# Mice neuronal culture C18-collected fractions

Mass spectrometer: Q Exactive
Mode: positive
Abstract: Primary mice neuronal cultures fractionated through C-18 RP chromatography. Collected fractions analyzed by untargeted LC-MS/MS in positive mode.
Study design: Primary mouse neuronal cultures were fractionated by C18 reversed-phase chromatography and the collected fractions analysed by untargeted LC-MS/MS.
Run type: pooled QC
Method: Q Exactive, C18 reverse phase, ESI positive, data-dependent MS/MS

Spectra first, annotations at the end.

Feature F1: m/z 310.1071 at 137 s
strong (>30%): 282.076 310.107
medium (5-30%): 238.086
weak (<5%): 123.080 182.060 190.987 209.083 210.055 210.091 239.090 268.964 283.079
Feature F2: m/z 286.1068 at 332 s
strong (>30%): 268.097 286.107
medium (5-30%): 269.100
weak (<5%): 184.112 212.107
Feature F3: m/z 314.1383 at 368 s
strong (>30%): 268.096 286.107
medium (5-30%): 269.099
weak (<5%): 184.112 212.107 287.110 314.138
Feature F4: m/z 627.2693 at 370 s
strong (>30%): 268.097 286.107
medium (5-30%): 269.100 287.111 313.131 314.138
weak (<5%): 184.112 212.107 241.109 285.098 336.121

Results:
F1 (310.1071): Best ion formula, uncertain: C18H16NO4+.
Fragment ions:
  310.107 = C18H16NO4+ (precursor)
  282.076 = C16H12NO4+ (C2H4 lost)
  238.086 = C15H12NO2+ (C3H4O2 lost)
  210.091 = C14H12NO+ (C4H4O3 lost)
  210.055 = C13H8NO2+ (C5H8O2 lost)
F2 (286.1068): Likely formula C16H15NO4 ([M+H]+, ion C16H16NO4+). Likely class: Coumarins and derivatives.
Fragment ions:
  286.107 = C16H16NO4+ (precursor)
  268.097 = C16H14NO3+ (H2O lost)
Possible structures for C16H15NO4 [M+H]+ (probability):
  Coumarin 343, O=C(O)c1cc2cc3c4c(c2oc1=O)CCCN4CCC3: 54%
  other: 46%
F3 (314.1383): Ion formula C18H20NO4+; adduct and structure open. Likely class: Coumarins and derivatives.
Fragment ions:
  314.138 = C18H20NO4+ (precursor)
  286.107 = C16H16NO4+ (C2H4 lost)
  268.096 = C16H14NO3+ (C2H6O lost)
F4 (627.2693): Ion formula C36H39N2O8+; adduct and structure open.
Fragment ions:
  314.138 = C18H20NO4+
  313.131 = C18H19NO4+•
  286.107 = C16H16NO4+
  268.097 = C16H14NO3+
Possible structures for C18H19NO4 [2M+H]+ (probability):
  Coumarin 314, CCOC(=O)c1cc2cc3c4c(c2oc1=O)CCCN4CCC3: 30%
  other: 70%
